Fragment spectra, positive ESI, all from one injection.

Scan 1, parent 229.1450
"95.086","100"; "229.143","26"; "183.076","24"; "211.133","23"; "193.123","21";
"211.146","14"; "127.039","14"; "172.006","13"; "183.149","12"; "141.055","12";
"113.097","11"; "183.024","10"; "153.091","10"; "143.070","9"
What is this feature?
C12H21O4+; most likely C12H20O4 as [M+H]+. No structure assigned. Elutes at 10.0 min.
Peak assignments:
m/z 95.086 C7H11+ (loss of C5H10O4)
m/z 113.097 C7H13O+ (loss of C5H8O3)
m/z 127.039 C6H7O3+ (loss of C6H14O)
m/z 141.055 C7H9O3+ (loss of C5H12O)
m/z 143.070 C7H11O3+ (loss of C5H10O)
m/z 153.091 C9H13O2+ (loss of C3H8O2)
m/z 193.123 C12H17O2+ (loss of 2 H2O)
m/z 211.133 C12H19O3+ (loss of H2O)
m/z 229.143 C12H21O4+ (precursor)

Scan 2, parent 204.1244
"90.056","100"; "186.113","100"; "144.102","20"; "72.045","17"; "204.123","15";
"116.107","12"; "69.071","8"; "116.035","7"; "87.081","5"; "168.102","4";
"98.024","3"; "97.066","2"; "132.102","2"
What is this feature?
Composition C9H18NO4+; not identified further. Likely class: Carboxylic acids and derivatives. Elutes at 10.1 min.
Peak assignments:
m/z 69.071 C5H9+ (loss of C4H9NO4)
m/z 72.045 C3H6NO+ (loss of C6H12O3)
m/z 87.081 C5H11O+ (loss of C4H7NO3)
m/z 90.056 C3H8NO2+ (loss of C6H10O2)
m/z 116.035 C4H6NO3+ (loss of C5H12O)
m/z 116.107 C6H14NO+ (loss of C3H4O3)
m/z 144.102 C7H14NO2+ (loss of C2H4O2)
m/z 186.113 C9H16NO3+ (loss of H2O)
m/z 204.123 C9H18NO4+ (precursor)

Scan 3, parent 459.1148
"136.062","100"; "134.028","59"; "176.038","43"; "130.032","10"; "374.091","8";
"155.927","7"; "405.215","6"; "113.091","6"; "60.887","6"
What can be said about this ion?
C16H23N6O6S2+; most likely C16H22N6O6S2 as [M+H]+. No structure assigned. Elutes at 9.9 min.
Peak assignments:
m/z 130.032 C5H8NOS+
m/z 134.028 C4H8NO2S+
m/z 136.062 C5H6N5+
m/z 176.038 C6H10NO3S+
Possible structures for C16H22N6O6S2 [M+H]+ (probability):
CC(=O)NC(CCSSCC1OC(n2cnc3c(N)ncnc32)C(O)C1O)C(=O)O (in silico), p=0.12
CC(=O)NC(CSCSCC1OC(n2cnc3c(N)ncnc32)C(O)C1O)C(=O)O (in silico), p=0.08
other, p=0.80

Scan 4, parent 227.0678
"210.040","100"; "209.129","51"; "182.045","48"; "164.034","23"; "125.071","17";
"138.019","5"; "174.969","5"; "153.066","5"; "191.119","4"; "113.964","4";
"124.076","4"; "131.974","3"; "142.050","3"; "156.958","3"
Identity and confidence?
C9H11N2O5+; most likely C9H10N2O5 as [M+H]+. No structure assigned. Likely class: Carboxylic acids and derivatives. Elutes at 9.8 min.
Peak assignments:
m/z 125.071 C6H9N2O+ (loss of C3H2O4)
m/z 138.019 C6H4NO3+ (loss of C3H7NO2)
m/z 153.066 C7H9N2O2+ (loss of C2H2O3)
m/z 164.034 C8H6NO3+ (loss of CH5NO2)
m/z 182.045 C8H8NO4+ (loss of CH3NO)
m/z 210.040 C9H8NO5+ (loss of NH3)

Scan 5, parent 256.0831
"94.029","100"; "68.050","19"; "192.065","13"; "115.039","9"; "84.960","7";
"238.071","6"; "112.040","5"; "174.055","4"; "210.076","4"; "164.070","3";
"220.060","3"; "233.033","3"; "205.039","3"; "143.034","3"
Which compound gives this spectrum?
C11H14NO6+; most likely C11H13NO6 as [M+H]+. No structure assigned. Elutes at 10.1 min.
Peak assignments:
m/z 68.050 C4H6N+ (loss of C7H8O6)
m/z 94.029 C5H4NO+ (loss of C6H10O5)
m/z 112.040 C5H6NO2+ (loss of C6H8O4)
m/z 115.039 C5H7O3+ (loss of C6H7NO3)
m/z 174.055 C10H8NO2+ (loss of CH6O4)
m/z 192.065 C10H10NO3+ (loss of CH2O2 + H2O)
m/z 238.071 C11H12NO5+ (loss of H2O)

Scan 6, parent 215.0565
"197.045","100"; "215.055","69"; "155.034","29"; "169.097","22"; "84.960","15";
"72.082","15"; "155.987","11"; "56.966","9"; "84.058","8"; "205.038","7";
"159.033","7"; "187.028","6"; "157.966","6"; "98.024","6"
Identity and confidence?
C9H11O6+; most likely C9H10O6 as [M+H]+. No structure assigned. Elutes at 9.8 min.
Peak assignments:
m/z 155.034 C7H7O4+ (loss of C2H4O2)
m/z 197.045 C9H9O5+ (loss of H2O)
m/z 215.055 C9H11O6+ (precursor)

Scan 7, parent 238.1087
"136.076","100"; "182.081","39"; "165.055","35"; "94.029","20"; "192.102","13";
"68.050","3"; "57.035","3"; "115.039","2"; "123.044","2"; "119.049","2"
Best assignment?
C12H15NO4, [M+H]+, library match (level 2). SMILES CCC(=O)NC(Cc1ccc(O)cc1)C(=O)O. Elutes at 10.0 min.
Peak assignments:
m/z 57.035 C3H5O+ (loss of C9H11NO3)
m/z 68.050 C4H6N+ (loss of C8H10O4)
m/z 94.029 C5H4NO+ (loss of C7H12O3)
m/z 115.039 C5H7O3+ (loss of C7H9NO)
m/z 119.049 C8H7O+ (loss of C4H9NO3)
m/z 123.044 C7H7O2+ (loss of C5H9NO2)
m/z 136.076 C8H10NO+ tyrosine immonium
m/z 165.055 C9H9O3+ (loss of C3H7NO)
m/z 182.081 C9H12NO3+ (loss of C3H4O)
m/z 192.102 C11H14NO2+ (loss of CH2O2)

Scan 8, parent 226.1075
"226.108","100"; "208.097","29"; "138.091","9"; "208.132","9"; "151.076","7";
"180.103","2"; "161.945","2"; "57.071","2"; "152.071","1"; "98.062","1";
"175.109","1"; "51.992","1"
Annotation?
C11H16NO4+; most likely C11H15NO4 as [M+H]+. No structure assigned. Elutes at 10.4 min.
Peak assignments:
m/z 138.091 C8H12NO+ (loss of C3H4O3)
m/z 151.076 C9H11O2+ (loss of C2H5NO2)
m/z 152.071 C8H10NO2+ (loss of C3H6O2)
m/z 180.103 C10H14NO2+ (loss of CH2O2)
m/z 208.097 C11H14NO3+ (loss of H2O)
m/z 226.108 C11H16NO4+ (precursor)

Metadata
Organism or sample type: Streptomyces coelicolor
Mass spectrometer: Diones UltiMate 3000
Study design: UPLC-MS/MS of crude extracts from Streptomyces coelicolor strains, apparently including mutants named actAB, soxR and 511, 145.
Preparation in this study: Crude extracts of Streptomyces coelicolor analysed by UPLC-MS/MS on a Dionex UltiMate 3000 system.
Title: Streptomyces data August 2019
Tags: Streptomyces
MassIVE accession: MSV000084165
